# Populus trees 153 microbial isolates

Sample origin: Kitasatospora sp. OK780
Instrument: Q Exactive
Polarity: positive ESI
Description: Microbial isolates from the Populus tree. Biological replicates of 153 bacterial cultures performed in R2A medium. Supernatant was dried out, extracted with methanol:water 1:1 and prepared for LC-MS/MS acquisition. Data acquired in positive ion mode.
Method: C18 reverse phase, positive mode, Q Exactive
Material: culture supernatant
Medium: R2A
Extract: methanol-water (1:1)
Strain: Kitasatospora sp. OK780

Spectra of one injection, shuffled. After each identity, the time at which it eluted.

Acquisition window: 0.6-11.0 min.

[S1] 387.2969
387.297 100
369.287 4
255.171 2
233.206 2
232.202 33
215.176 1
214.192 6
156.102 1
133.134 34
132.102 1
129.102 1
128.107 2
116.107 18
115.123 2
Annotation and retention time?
Likely formula C19H38N4O4 ([M+H]+, ion C19H39N4O4+). Confidence 0.98. Retention time: 1.91 min.
Peak assignments: 115.123 C6H15N2+ | 116.107 C6H14NO+ | 128.107 C7H14NO+ | 129.102 C6H13N2O+ | 132.102 C6H14NO2+ | 133.134 C6H17N2O+ | 156.102 C8H14NO2+ | 214.192 C11H24N3O+ | 232.202 C11H26N3O2+ | 255.171 C13H23N2O3+ | 369.287 C19H37N4O3+ | 387.297 C19H39N4O4+ (precursor)
Chance of each structure for C19H38N4O4 [M+H]+: CC(=O)NC(CC(C)C)C(=O)NC(C(=O)NC(CO)CCCCN)C(C)C (in silico), p=0.09 | CCC(C)C(NC(C)=O)C(=O)NC(C(=O)NC(CO)CCCCN)C(C)C (in silico), p=0.03 | none of these, p=0.88

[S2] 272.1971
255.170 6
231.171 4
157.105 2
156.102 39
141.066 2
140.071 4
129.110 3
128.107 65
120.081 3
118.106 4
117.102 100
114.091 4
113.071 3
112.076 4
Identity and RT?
Likely formula C13H25N3O3 ([M+H]+, ion C13H26N3O3+). Likely class: Carboxylic acids and derivatives. Confidence 0.92. Retention time: 2.49 min.
Peak assignments: 112.076 C6H10NO+ | 114.091 C6H12NO+ | 117.102 C5H13N2O+ | 128.107 C7H14NO+ | 140.071 C7H10NO2+ | 156.102 C8H14NO2+ | 255.170 C13H23N2O3+

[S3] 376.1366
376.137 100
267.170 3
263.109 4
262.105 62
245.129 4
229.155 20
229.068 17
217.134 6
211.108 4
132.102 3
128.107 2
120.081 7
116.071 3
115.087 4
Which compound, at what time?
Likely formula C17H23NO7 ([M+Na]+, ion C17H23NNaO7+). This ion alone may not settle the call. Confidence 0.93. Retention time: 2.97 min.
Peak assignments: 116.071 C5H10NO2+ | 120.081 C8H10N+ | 132.102 C6H14NO2+ | 229.068 C8H14NaO6+ | 262.105 C12H17NNaO4+ | 376.137 C17H23NNaO7+ (precursor)

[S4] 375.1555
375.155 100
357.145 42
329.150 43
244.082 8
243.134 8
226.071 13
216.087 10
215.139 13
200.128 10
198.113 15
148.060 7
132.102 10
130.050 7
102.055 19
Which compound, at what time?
Likely formula C19H22N2O6 ([M+H]+, ion C19H23N2O6+). Confidence 0.71. Retention time: 2.66 min.
Peak assignments: 102.055 C4H8NO2+ | 130.050 C5H8NO3+ | 132.102 C6H14NO2+ | 148.060 C5H10NO4+ | 198.113 C10H16NO3+ | 200.128 C10H18NO3+ | 216.087 C9H14NO5+ | 226.071 C10H12NO5+ | 243.134 C11H19N2O4+ | 244.082 C10H14NO6+ | 329.150 C18H21N2O4+ | 357.145 C19H21N2O5+ | 375.155 C19H23N2O6+ (precursor)

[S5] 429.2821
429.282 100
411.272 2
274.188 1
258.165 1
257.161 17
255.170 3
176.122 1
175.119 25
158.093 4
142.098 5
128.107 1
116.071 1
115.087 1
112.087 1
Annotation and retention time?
Likely formula C19H36N6O5 ([M+H]+, ion C19H37N6O5+). Confidence 0.99. Retention time: 2.14 min.
Peak assignments: 112.087 C5H10N3+ | 116.071 C5H10NO2+ | 142.098 C6H12N3O+ | 158.093 C6H12N3O2+ | 175.119 C6H15N4O2+ | 255.170 C13H23N2O3+ | 257.161 C11H21N4O3+ | 274.188 C11H24N5O3+ | 411.272 C19H35N6O4+ | 429.282 C19H37N6O5+ (precursor)

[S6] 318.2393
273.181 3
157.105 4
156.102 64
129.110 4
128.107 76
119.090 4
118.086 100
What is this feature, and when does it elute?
Likely formula C15H28N2O4 ([M+NH4]+, ion C15H32N3O4+). Confidence 0.94. Retention time: 2.96 min.
Peak assignments: 118.086 C5H12NO2+ | 128.107 C7H14NO+ | 156.102 C8H14NO2+

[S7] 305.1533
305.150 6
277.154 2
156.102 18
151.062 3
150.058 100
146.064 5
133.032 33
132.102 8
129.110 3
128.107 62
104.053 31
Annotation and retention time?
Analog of Met-C6:0 (CCCCCC(=O)NC(CCSC)C(=O)O); mass difference +57.0215, +C2H3NO. That gives C13H24N2O4S ([M+H]+). The formula is firmer than the structure. Retention time: 3.06 min.
Peak assignments: 104.053 C4H10NS+ | 128.107 C7H14NO+ | 133.032 C5H9O2S+ | 150.058 C5H12NO2S+ | 156.102 C8H14NO2+ | 305.150 C13H25N2O4S+ (precursor)

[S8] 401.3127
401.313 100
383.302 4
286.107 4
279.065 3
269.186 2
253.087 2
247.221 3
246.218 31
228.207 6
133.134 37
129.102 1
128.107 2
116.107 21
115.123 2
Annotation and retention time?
Likely formula C20H40N4O4 ([M+H]+, ion C20H41N4O4+). Likely class: Carboxylic acids and derivatives. Confidence 0.97. Retention time: 2.43 min.
Peak assignments: 115.123 C6H15N2+ | 116.107 C6H14NO+ | 128.107 C7H14NO+ | 133.134 C6H17N2O+ | 228.207 C12H26N3O+ | 246.218 C12H28N3O2+ | 269.186 C14H25N2O3+ | 383.302 C20H39N4O3+ | 401.313 C20H41N4O4+ (precursor)

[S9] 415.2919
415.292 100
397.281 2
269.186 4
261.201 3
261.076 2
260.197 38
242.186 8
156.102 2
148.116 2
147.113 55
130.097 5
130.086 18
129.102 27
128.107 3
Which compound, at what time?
Likely formula C20H38N4O5 ([M+H]+, ion C20H39N4O5+). Confidence 0.99. Retention time: 2.50 min.
Peak assignments: 128.107 C7H14NO+ | 129.102 C6H13N2O+ | 130.086 C6H12NO2+ | 130.097 C5H12N3O+ | 147.113 C6H15N2O2+ | 242.186 C12H24N3O2+ | 260.197 C12H26N3O3+ | 269.186 C14H25N2O3+ | 415.292 C20H39N4O5+ (precursor)

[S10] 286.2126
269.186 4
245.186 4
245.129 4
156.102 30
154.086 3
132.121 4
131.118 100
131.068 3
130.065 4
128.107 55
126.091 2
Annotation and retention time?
Likely formula C14H27N3O3 ([M+H]+, ion C14H28N3O3+). Confidence 0.95. Retention time: 3.04 min.
Peak assignments: 128.107 C7H14NO+ | 130.065 C9H8N+ | 131.118 C6H15N2O+ | 156.102 C8H14NO2+

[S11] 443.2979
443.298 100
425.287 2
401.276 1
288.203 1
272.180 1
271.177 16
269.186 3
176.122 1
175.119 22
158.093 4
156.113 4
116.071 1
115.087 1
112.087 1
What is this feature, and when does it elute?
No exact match. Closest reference: IIR, CCC(C)C(N)C(=O)NC(C(=O)NC(CCCN=C(N)N)C(=O)O)C(C)CC ([M+H]+ 401.2871), shifted by +42.0106 (+C2H2O). That gives C20H38N6O5 ([M+H]+). Treat the relationship as a lead only. Retention time: 2.68 min.
Peak assignments: 112.087 C5H10N3+ | 115.087 C5H11N2O+ | 116.071 C5H10NO2+ | 156.113 C7H14N3O+ | 158.093 C6H12N3O2+ | 175.119 C6H15N4O2+ | 269.186 C14H25N2O3+ | 271.177 C12H23N4O3+ | 288.203 C12H26N5O3+ | 443.298 C20H39N6O5+ (precursor)

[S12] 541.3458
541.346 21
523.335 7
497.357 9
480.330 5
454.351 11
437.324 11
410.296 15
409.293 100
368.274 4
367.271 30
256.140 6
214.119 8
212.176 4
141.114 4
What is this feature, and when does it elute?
Formula only (level 4): C24H44N8O6, [M+H]+. Retention time: 2.25 min.
Peak assignments: 141.114 C6H13N4+ | 212.176 C11H22N3O+ | 214.119 C9H16N3O3+ | 256.140 C10H18N5O3+ | 367.271 C19H35N4O3+ | 409.293 C20H37N6O3+ | 437.324 C22H41N6O3+ | 454.351 C22H44N7O3+ | 480.330 C23H42N7O4+ | 497.357 C23H45N8O4+ | 523.335 C24H43N8O5+ | 541.346 C24H45N8O6+ (precursor)
